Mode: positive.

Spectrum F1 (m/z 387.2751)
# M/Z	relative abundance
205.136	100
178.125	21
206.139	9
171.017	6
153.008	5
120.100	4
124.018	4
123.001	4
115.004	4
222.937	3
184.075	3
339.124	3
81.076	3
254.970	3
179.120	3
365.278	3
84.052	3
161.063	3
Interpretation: Composition C20H36N4NaO2+; not identified further. (p = 0.98). Elutes at 151 s.
Annotated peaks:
  205.136 = C12H17N2O+

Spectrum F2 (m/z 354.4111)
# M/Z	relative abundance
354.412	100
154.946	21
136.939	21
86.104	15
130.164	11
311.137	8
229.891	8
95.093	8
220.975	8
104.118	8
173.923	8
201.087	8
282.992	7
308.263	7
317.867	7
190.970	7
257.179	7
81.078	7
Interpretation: Unknown. Elutes at 220 s.

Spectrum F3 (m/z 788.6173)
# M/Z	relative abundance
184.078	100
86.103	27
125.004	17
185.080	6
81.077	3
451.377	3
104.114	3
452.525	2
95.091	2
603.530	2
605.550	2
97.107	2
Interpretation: Likely formula C44H86NO8P ([M+H]+, ion C44H87NO8P+). Likely class: Glycerophospholipids. (p = 0.92). Elutes at 289 s.
Annotated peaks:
  184.078 = C12H10NO+

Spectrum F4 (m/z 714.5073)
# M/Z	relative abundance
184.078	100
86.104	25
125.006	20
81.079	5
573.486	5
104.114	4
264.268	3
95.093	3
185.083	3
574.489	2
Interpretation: Ion formula probably C39H73NO8P+. Elutes at 311 s.
Annotated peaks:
  184.078 = C12H10NO+

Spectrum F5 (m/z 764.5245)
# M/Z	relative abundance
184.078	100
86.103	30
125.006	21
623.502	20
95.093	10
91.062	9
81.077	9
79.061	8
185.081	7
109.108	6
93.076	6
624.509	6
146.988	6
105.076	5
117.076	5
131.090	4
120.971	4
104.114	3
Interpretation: Composition C43H75NO8P+; not identified further. (p = 0.96). Elutes at 321 s.
Annotated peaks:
  184.078 = C12H10NO+

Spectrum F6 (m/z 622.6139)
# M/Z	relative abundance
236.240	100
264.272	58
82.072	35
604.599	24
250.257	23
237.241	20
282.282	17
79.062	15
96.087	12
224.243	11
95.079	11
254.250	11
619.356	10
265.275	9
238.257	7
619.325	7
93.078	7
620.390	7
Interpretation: ceramide; Cer 40:1;O2; C40H79NO3; [M+H]+. Elutes at 430 s.
Annotated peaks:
  282.282 = C18H36NO+
  264.272 = C18H34N+
  254.250 = C16H32NO+
  236.240 = C16H30N+

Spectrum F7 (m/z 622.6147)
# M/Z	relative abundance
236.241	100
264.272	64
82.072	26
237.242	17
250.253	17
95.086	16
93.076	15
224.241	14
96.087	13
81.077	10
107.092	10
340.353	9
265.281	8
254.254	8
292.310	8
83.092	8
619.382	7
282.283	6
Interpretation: ceramide; Cer 40:1;O2; C40H79NO3; [M+H]+. Elutes at 433 s.
Annotated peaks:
  264.272 = C18H34N+
  250.253 = C17H32N+
  95.086 = C7H11+

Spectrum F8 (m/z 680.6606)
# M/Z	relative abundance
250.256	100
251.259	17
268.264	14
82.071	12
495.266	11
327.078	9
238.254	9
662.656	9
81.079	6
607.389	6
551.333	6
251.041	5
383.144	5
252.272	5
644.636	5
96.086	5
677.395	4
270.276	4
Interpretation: Likely formula C43H85NO4 ([M+H]+, ion C43H86NO4+). (p = 0.93). Elutes at 449 s.
Annotated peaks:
  644.636 = C43H82NO2+
  268.264 = C17H34NO+
  252.272 = C17H34N+
  250.256 = C17H32N+
  238.254 = C16H32N+

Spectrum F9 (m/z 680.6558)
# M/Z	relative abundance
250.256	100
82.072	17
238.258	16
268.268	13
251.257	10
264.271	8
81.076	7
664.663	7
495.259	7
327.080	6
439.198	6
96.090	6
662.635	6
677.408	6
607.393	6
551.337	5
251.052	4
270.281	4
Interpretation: Likely formula C43H85NO4 ([M+H]+, ion C43H86NO4+). (p = 0.91). Elutes at 450 s.
Annotated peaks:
  270.281 = C17H36NO+
  264.271 = C18H34N+
  250.256 = C17H32N+

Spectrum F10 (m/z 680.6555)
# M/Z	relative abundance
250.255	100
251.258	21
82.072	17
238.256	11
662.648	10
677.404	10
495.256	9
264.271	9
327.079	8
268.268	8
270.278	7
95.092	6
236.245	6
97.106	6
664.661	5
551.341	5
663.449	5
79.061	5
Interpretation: Likely formula C43H85NO4 ([M+H]+, ion C43H86NO4+). (p = 0.92). Elutes at 451 s.
Annotated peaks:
  662.648 = C43H84NO3+
  270.278 = C17H36NO+
  264.271 = C18H34N+
  250.255 = C17H32N+
  238.256 = C16H32N+

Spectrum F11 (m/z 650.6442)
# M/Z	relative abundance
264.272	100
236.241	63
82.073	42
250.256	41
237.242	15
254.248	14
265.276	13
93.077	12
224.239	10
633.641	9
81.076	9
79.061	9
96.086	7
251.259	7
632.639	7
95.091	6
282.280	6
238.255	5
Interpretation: Cer 42:1;O2, C42H83NO3, [M+H]+; ceramide by its class-specific fragments. Only the total of carbons and double bonds is known. Elutes at 459 s.
Annotated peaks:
  632.639 = C42H82NO2+
  282.280 = C18H36NO+
  264.272 = C18H34N+
  254.248 = C16H32NO+
  250.256 = C17H32N+
  238.255 = C16H32N+
  224.239 = C15H30N+

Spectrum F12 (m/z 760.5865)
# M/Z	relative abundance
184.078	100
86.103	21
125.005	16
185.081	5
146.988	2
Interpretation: Likely formula C42H82NO8P ([M+H]+, ion C42H83NO8P+). (p = 0.94). Elutes at 520 s.
Annotated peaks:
  184.078 = C12H10NO+

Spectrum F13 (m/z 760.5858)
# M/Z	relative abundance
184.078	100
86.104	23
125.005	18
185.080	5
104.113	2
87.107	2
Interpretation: Likely formula C42H82NO8P ([M+H]+, ion C42H83NO8P+). (p = 0.94). Elutes at 521 s.
Annotated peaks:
  184.078 = C12H10NO+

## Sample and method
Species: Mus musculus
Mass spectrometer: impact
Preparation in this study: Tissue homogenized in 50% methanol (aqueous) then 3:1 dichloromethane:methanol (organic); UHPLC C8 column, water/acetonitrile with 0.1% formic acid; Bruker Maxis Impact HD QTOF, positive mode, data-dependent MS/MS.
Material: ear tissue, lesion-adjacent edge or matched edge
Time: 8 weeks post-infection
Treatment: uninfected control
Extract: organic (dichloromethane:methanol 3:1)
Title: Leishmania major ear infection Apr 2017
Repository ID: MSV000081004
